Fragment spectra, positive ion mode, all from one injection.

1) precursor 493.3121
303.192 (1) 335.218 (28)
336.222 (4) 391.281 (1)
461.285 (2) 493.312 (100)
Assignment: Ion C26H46NaO7+, likely [M+Na]+ of C26H46O7; structure open. Confidence 0.98. Observed at 10.2 min.
Assigned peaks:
  335.218 C18H32NaO4+ loss of C8H14O3
  461.285 C25H42NaO6+ loss of CH4O
  493.312 precursor

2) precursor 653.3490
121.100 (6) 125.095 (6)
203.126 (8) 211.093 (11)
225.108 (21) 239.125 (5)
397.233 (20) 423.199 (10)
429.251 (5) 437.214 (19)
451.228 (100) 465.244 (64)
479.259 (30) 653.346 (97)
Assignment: Ion C32H54NaO12+, likely [M+Na]+ of C32H54O12; structure open. Confidence 0.92. Observed at 10.2 min.
Assigned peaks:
  121.100 C9H13+
  125.095 C8H13O+
  203.126 C10H19O4+
  211.093 C9H16NaO4+
  225.108 C10H18NaO4+
  239.125 C11H20NaO4+
  397.233 C23H34NaO4+
  423.199 C22H31O8+
  437.214 C21H34NaO8+
  451.228 C22H36NaO8+
  465.244 C23H38NaO8+ loss of C9H16O4
  479.259 C24H40NaO8+ loss of C8H14O4
  653.346 precursor

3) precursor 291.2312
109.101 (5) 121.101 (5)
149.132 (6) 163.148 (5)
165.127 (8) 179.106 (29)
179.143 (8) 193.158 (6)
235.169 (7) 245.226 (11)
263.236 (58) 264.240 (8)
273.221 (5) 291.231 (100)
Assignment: Ion formula C19H31O2+; adduct and structure open. Confidence 1.00. Observed at 10.3 min.
Assigned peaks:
  109.101 C8H13+ loss of C11H18O2
  121.101 C9H13+ loss of C10H18O2
  149.132 C11H17+ loss of C8H14O2
  163.148 C12H19+ loss of C7H12O2
  165.127 C11H17O+ loss of C8H14O
  179.106 C11H15O2+ loss of C8H16
  179.143 C12H19O+ loss of C7H12O
  193.158 C13H21O+ loss of C6H10O
  235.169 C15H23O2+ loss of C4H8
  245.226 C18H29+ loss of CH2O2
  263.236 C18H31O+ loss of CO
  273.221 C19H29O+ loss of H2O
  291.231 precursor

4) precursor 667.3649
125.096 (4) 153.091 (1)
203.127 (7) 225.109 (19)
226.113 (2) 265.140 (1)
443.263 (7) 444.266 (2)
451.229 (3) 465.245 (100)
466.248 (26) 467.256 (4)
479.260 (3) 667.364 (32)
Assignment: Ion C33H56NaO12+, likely [M+Na]+ of C33H56O12; structure open. Likely class: Glycerolipids. Confidence 0.99. Observed at 10.4 min.
Assigned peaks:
  203.127 C10H19O4+
  225.109 C10H18NaO4+
  443.263 C23H39O8+
  465.245 C23H38NaO8+
  667.364 precursor
Possible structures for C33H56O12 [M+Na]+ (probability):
  COC(=O)CCCCCCCC(=O)OCC(COC(=O)CCCCCCCC(=O)OC)OC(=O)CCCCCCCC(=O)OC (in silico) 20%
  not listed 80%

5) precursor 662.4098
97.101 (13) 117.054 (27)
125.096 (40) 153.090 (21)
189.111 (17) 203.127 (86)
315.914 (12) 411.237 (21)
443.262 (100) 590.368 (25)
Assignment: Ion formula C33H60NO12+; adduct and structure open. Confidence 0.98. Observed at 10.4 min.
Assigned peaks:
  97.101 C7H13+
  117.054 C5H9O3+
  125.096 C8H13O+
  153.090 C9H13O2+
  189.111 C9H17O4+
  203.127 C10H19O4+
  411.237 C22H35O7+
  443.262 C23H39O8+
  590.368 C33H52NO8+ loss of H8O4

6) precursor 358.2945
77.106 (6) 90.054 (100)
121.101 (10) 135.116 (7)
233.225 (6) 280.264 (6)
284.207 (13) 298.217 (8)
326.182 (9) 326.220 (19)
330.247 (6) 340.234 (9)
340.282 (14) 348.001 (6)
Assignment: Ion formula C20H40NO4+; adduct and structure open. Likely class: Carboxylic acids and derivatives. Confidence 0.97. Observed at 10.4 min.
Assigned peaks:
  90.054 C3H8NO2+
  121.101 C9H13+
  135.116 C10H15+
  233.225 C17H29+ loss of C3H11NO4

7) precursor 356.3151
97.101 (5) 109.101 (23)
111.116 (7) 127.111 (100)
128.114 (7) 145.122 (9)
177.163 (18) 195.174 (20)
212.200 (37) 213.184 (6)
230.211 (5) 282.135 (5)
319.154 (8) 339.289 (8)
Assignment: Ion formula C21H42NO3+; adduct and structure open. Confidence 0.94. Observed at 10.5 min.
Assigned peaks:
  97.101 C7H13+
  109.101 C8H13+
  111.116 C8H15+
  127.111 C8H15O+
  145.122 C8H17O2+
  177.163 C13H21+ loss of C8H21NO3
  195.174 C13H23O+ loss of C8H19NO2
  212.200 C13H26NO+ loss of C8H16O2
  213.184 C13H25O2+ loss of C8H17NO
  230.211 C13H28NO2+ loss of C8H14O
  339.289 C21H39O3+ loss of NH3

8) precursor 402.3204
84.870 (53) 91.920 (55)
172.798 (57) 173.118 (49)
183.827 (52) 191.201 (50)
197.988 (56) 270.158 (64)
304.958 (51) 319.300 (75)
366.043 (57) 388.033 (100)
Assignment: No confident match or formula. Observed at 10.5 min.

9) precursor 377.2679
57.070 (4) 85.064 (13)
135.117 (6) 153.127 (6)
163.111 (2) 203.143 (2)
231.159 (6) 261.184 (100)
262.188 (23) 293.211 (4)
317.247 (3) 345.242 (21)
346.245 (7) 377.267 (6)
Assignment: Ion C23H37O4+, likely [M+H]+ of C23H36O4; structure open. Confidence 0.93. Observed at 10.8 min.
Assigned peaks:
  85.064 C5H9O+
  135.117 C10H15+
  153.127 C10H17O+
  231.159 C12H23O4+ loss of C11H14
  261.184 C17H25O2+ loss of C6H12O2
  293.211 C18H29O3+ loss of C5H8O
  345.242 C22H33O3+ loss of CH4O
  377.267 precursor

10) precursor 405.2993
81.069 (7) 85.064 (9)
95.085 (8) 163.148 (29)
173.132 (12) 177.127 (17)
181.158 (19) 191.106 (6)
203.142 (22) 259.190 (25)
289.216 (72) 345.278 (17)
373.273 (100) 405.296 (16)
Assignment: Ion formula C25H41O4+; adduct and structure open. Confidence 0.97. Observed at 11.2 min.
Assigned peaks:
  81.069 C6H9+
  85.064 C5H9O+
  95.085 C7H11+
  163.148 C12H19+
  173.132 C13H17+
  177.127 C12H17O+
  181.158 C12H21O+
  191.106 C12H15O2+
  203.142 C14H19O+
  259.190 C14H27O4+ loss of C11H14
  289.216 C19H29O2+ loss of C6H12O2
  345.278 C23H37O2+ loss of C2H4O2
  373.273 C24H37O3+ loss of CH4O
  405.296 precursor

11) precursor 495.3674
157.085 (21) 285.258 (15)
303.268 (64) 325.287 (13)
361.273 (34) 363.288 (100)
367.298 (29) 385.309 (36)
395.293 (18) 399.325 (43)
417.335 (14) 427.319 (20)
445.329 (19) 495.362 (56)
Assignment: Ion C29H51O6+, likely [M+H]+ of C29H50O6; structure open. Confidence 0.95. Observed at 11.4 min.
Assigned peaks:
  157.085 C8H13O3+
  303.268 C21H35O+ loss of C8H16O5
  361.273 C23H37O3+ loss of C6H14O3
  363.288 C23H39O3+ loss of C6H12O3
  367.298 C26H39O+ loss of C3H12O5
  385.309 C26H41O2+ loss of C3H10O4
  395.293 C27H39O2+ loss of C2H12O4
  399.325 C27H43O2+ loss of C2H8O4
  417.335 C27H45O3+ loss of C2H6O3
  427.319 C28H43O3+ loss of CH8O3
  445.329 C28H45O4+ loss of CH6O2
  495.362 precursor

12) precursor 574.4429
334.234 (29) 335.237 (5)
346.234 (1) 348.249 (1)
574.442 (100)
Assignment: Ion C33H61NNaO5+, likely [M+Na]+ of C33H61NO5; structure open. Likely class: Carboxylic acids and derivatives. Confidence 0.99. Observed at 13.3 min.
Assigned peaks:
  334.234 C18H33NNaO3+
  348.249 C19H35NNaO3+
  574.442 precursor
Possible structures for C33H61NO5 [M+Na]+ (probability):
  CC(C)CCCCCCCC=CCCC(=O)OC(CCCCCCCCCCC(C)C)CC(=O)NCC(=O)O 24%
  2-[8-[(Z)-pentadec-9-enoyl]oxyhexadecanoylamino]acetic acid, CCCCCC=CCCCCCCCC(=O)OC(CCCCCCCC)CCCCCCC(=O)NCC(=O)O 13%
  not listed 63%

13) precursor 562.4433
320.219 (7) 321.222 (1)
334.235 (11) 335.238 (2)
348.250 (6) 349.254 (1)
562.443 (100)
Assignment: Ion C32H61NNaO5+, likely [M+Na]+ of C32H61NO5; structure open. Likely class: Carboxylic acids and derivatives. Confidence 0.97. Observed at 13.8 min.
Assigned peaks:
  320.219 C17H31NNaO3+
  334.235 C18H33NNaO3+
  348.250 C19H35NNaO3+
  562.443 precursor
Possible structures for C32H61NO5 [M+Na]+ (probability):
  2-(8-tetradecanoyloxyhexadecanoylamino)acetic acid, CCCCCCCCCCCCCC(=O)OC(CCCCCCCC)CCCCCCC(=O)NCC(=O)O 14%
  CC(C)CCCCCCCCCCC(=O)OC(CCCCCCCCCCC(C)C)CC(=O)NCC(=O)O 7%
  CCCCCCCCCCCCCC(=O)OC(CCCCCCCCCCCCC)CC(=O)NCC(=O)O (in silico) 6%
  not listed 73%

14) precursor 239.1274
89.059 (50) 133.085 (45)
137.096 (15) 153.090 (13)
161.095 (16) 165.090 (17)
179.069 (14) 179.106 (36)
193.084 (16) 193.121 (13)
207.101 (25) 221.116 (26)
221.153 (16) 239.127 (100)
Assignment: Ion C13H19O4+, likely [M+H]+ of C13H18O4; structure open. Confidence 0.94. Observed at 14.8 min.
Assigned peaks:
  89.059 C4H9O2+ loss of C9H10O2
  133.085 C6H13O3+ loss of C7H6O
  137.096 C9H13O+ loss of C4H6O3
  153.090 C9H13O2+ loss of C4H6O2
  161.095 C11H13O+ loss of C2H6O3
  165.090 C10H13O2+ loss of C3H6O2
  179.069 C10H11O3+ loss of C3H8O
  179.106 C11H15O2+ loss of C2H4O2
  193.084 C11H13O3+ loss of C2H6O
  193.121 C12H17O2+ loss of CH2O2
  207.101 C12H15O3+ loss of CH4O
  221.116 C13H17O3+ loss of H2O
  239.127 precursor

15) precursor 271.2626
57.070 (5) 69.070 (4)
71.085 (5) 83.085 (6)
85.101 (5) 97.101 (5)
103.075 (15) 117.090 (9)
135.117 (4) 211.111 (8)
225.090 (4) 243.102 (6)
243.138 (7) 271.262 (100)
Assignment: Ion formula C17H35O2+; adduct and structure open. Confidence 1.00. Observed at 16.0 min.
Assigned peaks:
  57.070 C4H9+
  69.070 C5H9+
  71.085 C5H11+
  83.085 C6H11+ loss of C11H24O2
  85.101 C6H13+ loss of C11H22O2
  97.101 C7H13+ loss of C10H22O2
  103.075 C5H11O2+ loss of C12H24
  117.090 C6H13O2+ loss of C11H22
  135.117 C10H15+ loss of C7H20O2
  271.262 precursor
Possible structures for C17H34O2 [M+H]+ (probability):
  Methyl hexadecanoate, CCCCCCCCCCCCCCCC(=O)OC 25%
  not listed 75%

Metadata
Acquired on: Q Exactive
Study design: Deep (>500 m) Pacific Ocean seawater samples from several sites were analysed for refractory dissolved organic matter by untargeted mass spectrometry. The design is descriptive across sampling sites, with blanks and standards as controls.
Run type: standard
Study: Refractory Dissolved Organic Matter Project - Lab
Tags: dissolved organic matter
Accession: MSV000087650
